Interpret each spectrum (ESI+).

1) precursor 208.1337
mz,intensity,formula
81.0336,1,C5H5O+ (C7H13NO lost)
95.0492,1,C6H7O+ (C6H11NO lost)
99.0441,3,C5H7O2+ (C7H11N lost)
111.0441,1,C6H7O2+ (C6H11N lost)
113.0594,1,C6H9O2+ (C6H9N lost)
141.0546,1,
144.0657,3,
162.0913,1,C10H12NO+ (C2H6O lost)
172.1120,2,C12H14N+ (2 H2O lost)
173.0813,2,
184.9691,1,
190.0853,3,
190.1227,12,C12H16NO+ (H2O lost)
208.1331,100,C12H18NO2+ (precursor)
Call: Composition C12H18NO2+; not identified further. Confidence 0.98. Retention time: 54 s.

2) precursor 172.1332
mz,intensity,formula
81.0701,3,C6H9+ (C3H9NO2 lost)
83.0857,2,C6H11+ (C3H7NO2 lost)
90.0914,18,C4H12NO+ (C5H6O lost)
96.0807,2,C6H10N+ (C3H8O2 lost)
109.0648,1,C7H9O+ (C2H9NO lost)
109.1012,2,C8H13+ (CH5NO2 lost)
112.0759,1,C6H10NO+ (C3H8O lost)
114.0914,8,C6H12NO+ (C3H6O lost)
121.0076,1,
130.9665,2,
139.0181,1,
148.9770,2,
154.1226,3,C9H16NO+ (H2O lost)
172.1333,100,C9H18NO2+ (precursor)
Call: Composition C9H18NO2+; not identified further. Confidence 1.00. Retention time: 58 s.

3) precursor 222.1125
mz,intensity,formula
95.0492,2,C6H7O+ (C6H9NO2 lost)
98.0965,5,C6H12N+ (C6H4O3 lost)
99.0440,2,C5H7O2+ (C7H9NO lost)
109.0647,2,C7H9O+ (C5H7NO2 lost)
111.0442,3,C6H7O2+ (C6H9NO lost)
116.1071,4,
136.0616,2,
160.1332,4,
162.0905,3,C10H12NO+ (C2H4O2 lost)
176.0702,2,C10H10NO2+ (C2H6O lost)
176.1064,3,C11H14NO+ (CH2O2 lost)
178.0859,2,C10H12NO2+ (C2H4O lost)
204.1026,11,C12H14NO2+ (H2O lost)
222.1125,100,C12H16NO3+ (precursor)
Call: Composition C12H16NO3+; not identified further. Confidence 1.00. Retention time: 55 s.

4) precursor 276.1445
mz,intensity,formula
95.0492,17,C6H7O+ (C6H15NO5 lost)
125.0963,18,C8H13O+ (C4H9NO5 lost)
135.0807,20,C9H11O+ (C3H11NO5 lost)
138.0550,62,
153.0910,63,C9H13O2+ (C3H9NO4 lost)
177.0915,29,C11H13O2+ (CH9NO4 lost)
181.0859,79,C10H13O3+ (C2H9NO3 lost)
195.1015,49,C11H15O3+ (CH7NO3 lost)
199.0966,39,C10H15O4+ (C2H7NO2 lost)
205.0863,38,C12H13O3+ (H9NO3 lost)
223.0968,94,C12H15O4+ (2 H2O + NH3 lost)
241.0699,25,
241.1071,100,C12H17O5+ (H2O + NH3 lost)
259.1182,59,C12H19O6+ (NH3 lost)
Call: Composition C12H22NO6+; not identified further. Confidence 1.00. Retention time: 46 s.

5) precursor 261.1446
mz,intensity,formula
86.0966,100,C5H12N+ (C6H9NO5 lost)
95.0493,9,C6H7O+ (C5H14N2O4 lost)
99.0442,12,C5H7O2+ (C6H14N2O3 lost)
109.0649,11,C7H9O+ (C4H12N2O4 lost)
112.0757,9,C6H10NO+ (C5H11NO4 lost)
139.0867,39,C7H11N2O+ (C4H10O4 lost)
140.0706,13,C7H10NO2+ (C4H11NO3 lost)
148.0606,27,C5H10NO4+ (C6H11NO lost)
163.0868,12,C9H11N2O+ (C2H10O4 lost)
181.0974,19,C9H13N2O2+ (C2H8O3 lost)
201.1234,37,C9H17N2O3+ (C2H4O2 lost)
219.1343,59,C9H19N2O4+ (C2H2O lost)
243.1068,14,
243.1356,38,
Call: Ion C11H21N2O5+, likely [M+H]+ of C11H20N2O5; structure open. Class: Carboxylic acids and derivatives. Confidence 0.97. Retention time: 59 s.

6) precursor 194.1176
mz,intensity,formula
99.0441,1,
107.0492,4,C7H7O+ (C4H9NO lost)
113.0597,2,
127.0388,1,
135.0441,52,C8H7O2+ (C3H9N lost)
136.0756,1,
138.0662,2,
141.9704,2,
142.9784,2,
148.0757,2,C9H10NO+ (C2H6O lost)
170.9731,3,
176.0692,2,
176.1066,4,C11H14NO+ (H2O lost)
194.1178,100,C11H16NO2+ (precursor)
Call: Composition C11H16NO2+; not identified further. Confidence 1.00. Retention time: 58 s.

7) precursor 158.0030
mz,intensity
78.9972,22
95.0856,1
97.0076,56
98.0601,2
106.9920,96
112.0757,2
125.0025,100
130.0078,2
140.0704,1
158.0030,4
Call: No confident match or formula. Retention time: 57 s.

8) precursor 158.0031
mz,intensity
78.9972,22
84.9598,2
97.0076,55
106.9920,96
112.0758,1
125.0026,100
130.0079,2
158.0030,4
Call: Unassigned. Retention time: 45 s.

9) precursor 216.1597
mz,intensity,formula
83.0493,19,C5H7O+ (C6H15NO2 lost)
85.0649,4,C5H9O+ (C6H13NO2 lost)
112.0758,17,C6H10NO+ (C5H12O2 lost)
134.1175,9,C6H16NO2+ (C5H6O lost)
137.0266,7,
139.0752,5,C8H11O2+ (C3H11NO lost)
154.1227,49,C9H16NO+ (C2H6O2 lost)
158.1178,6,C8H16NO2+ (C3H6O lost)
181.0857,13,
192.9773,6,
198.1111,8,
198.1487,16,C11H20NO2+ (H2O lost)
199.0948,5,
216.1591,100,C11H22NO3+ (precursor)
Call: Composition C11H22NO3+; not identified further. Confidence 1.00. Retention time: 60 s.

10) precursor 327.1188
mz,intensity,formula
98.9842,46,
253.0827,13,C11H13N2O5+ (C3H6O2 lost)
263.1034,19,C13H15N2O4+ (CH2O2 + H2O lost)
264.0862,13,C13H14NO5+ (CH5NO2 lost)
267.0985,10,C12H15N2O5+ (C2H4O2 lost)
273.0881,11,C14H13N2O4+ (3 H2O lost)
281.1136,20,C13H17N2O5+ (CH2O2 lost)
291.0979,24,C14H15N2O5+ (2 H2O lost)
292.0827,10,
309.0718,9,
309.1085,54,C14H17N2O6+ (H2O lost)
309.1472,17,
310.0959,20,
327.1196,100,C14H19N2O7+ (precursor)
Call: Composition C14H19N2O7+; not identified further. Confidence 0.92. Retention time: 59 s.

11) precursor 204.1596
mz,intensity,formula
84.0445,20,C4H6NO+ (C6H16O2 lost)
98.0966,19,C6H12N+ (C4H10O3 lost)
109.0648,15,C7H9O+ (C3H13NO2 lost)
126.0551,35,
128.1069,15,C7H14NO+ (C3H8O2 lost)
128.9508,18,
138.0551,38,
144.0656,20,
156.1385,16,C9H18NO+ (CH4O2 lost)
169.0864,21,
172.1332,13,C9H18NO2+ (CH4O lost)
174.1490,60,C9H20NO2+ (CH2O lost)
186.1489,34,C10H20NO2+ (H2O lost)
204.1597,100,C10H22NO3+ (precursor)
Call: Composition C10H22NO3+; not identified further. Confidence 0.99. Retention time: 55 s.

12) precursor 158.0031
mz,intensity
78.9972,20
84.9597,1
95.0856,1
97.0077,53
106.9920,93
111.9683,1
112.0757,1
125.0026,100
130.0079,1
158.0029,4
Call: Unassigned. Retention time: 51 s.

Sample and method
Source given for the study: environmental samples
MS platform: Q Exactive
Study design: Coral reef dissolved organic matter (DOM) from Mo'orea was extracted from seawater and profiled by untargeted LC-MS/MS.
Method: Q Exactive LC-MS/MS, PPL extract
Material: seawater DOM (PPL extract)
Setting: coral reef, Mo'orea
Data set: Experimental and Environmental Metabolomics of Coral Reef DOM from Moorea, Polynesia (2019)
